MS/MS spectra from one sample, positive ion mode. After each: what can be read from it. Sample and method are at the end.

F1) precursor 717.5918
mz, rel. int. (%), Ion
124.997, 6, C4HN2O3+
166.062, 7, C5H13NO3P+
171.117, 8, C13H15+
184.073, 100, 
185.072, 18, 
222.179, 7, 
236.161, 6, 
242.282, 9, C16H36N+
262.927, 6, 
264.264, 6, 
266.177, 8, 
347.971, 6, 
362.324, 7, 
364.882, 7, 
405.282, 7, 
447.916, 6, 
517.499, 6, C35H65O2+
549.895, 7, 
565.120, 6, 
659.184, 7, 
682.618, 7, 
717.586, 45, C40H82N2O6P+ (precursor)
-> The ion is C40H82N2O6P+. Class: Sphingolipids. Estimated probability 0.96. Retention time: 745 s.

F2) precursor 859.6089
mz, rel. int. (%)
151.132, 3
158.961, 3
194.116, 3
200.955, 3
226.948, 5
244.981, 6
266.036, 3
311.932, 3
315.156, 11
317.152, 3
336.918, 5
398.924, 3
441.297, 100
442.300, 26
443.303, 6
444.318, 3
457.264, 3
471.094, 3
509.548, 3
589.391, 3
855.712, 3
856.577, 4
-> The ion is C52H84NaO8+. Class: Benzene and substituted derivatives. Estimated probability 0.98. Retention time: 814 s.

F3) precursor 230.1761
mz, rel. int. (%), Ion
93.071, 7, C7H9+ loss of C5H15NO3
95.086, 5, C7H11+ loss of C5H13NO3
96.087, 6, 
97.100, 5, C7H13+ loss of C5H11NO3
123.122, 5, 
128.107, 5, C7H14NO+ loss of C5H10O2
132.093, 7, 
142.121, 5, C8H16NO+ loss of C4H8O2
149.132, 24, C11H17+ loss of CH7NO3
150.135, 6, 
166.157, 17, C11H20N+ loss of CH2O2 + H2O
167.143, 10, C11H19O+ loss of CH5NO2
177.126, 5, C12H17O+ loss of 2 H2O + NH3
184.168, 12, C11H22NO+ loss of CH2O2
185.172, 9, 
186.971, 5, 
190.023, 7, 
194.152, 23, C12H20NO+ loss of 2 H2O
195.140, 7, 
210.895, 6, 
212.163, 100, C12H22NO2+ loss of H2O
213.166, 17, 
-> The ion is C12H24NO3+. Estimated probability 1.00. Retention time: 328 s.

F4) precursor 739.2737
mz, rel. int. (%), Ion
115.037, 6, 
175.028, 4, 
287.113, 4, 
309.188, 5, C14H29O7+
339.979, 5, 
372.954, 4, 
381.129, 100, 
382.134, 10, 
383.135, 7, 
397.105, 4, 
421.351, 4, 
467.947, 5, 
485.186, 5, 
509.030, 4, 
539.975, 4, 
540.868, 4, 
553.924, 5, 
608.982, 4, 
623.820, 5, 
643.987, 7, 
644.019, 12, 
645.054, 6, 
-> The ion is C40H44NaO12+. Estimated probability 0.95. Retention time: 368 s.

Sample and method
Organism or sample type: Streptococcus mitis
Acquired on: maXis
Preparation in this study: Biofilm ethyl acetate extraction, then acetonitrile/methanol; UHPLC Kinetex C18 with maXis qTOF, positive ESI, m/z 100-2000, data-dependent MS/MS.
Run details: material: biofilm extract
Data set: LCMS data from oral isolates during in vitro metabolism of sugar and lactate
Keywords: oral bacteria
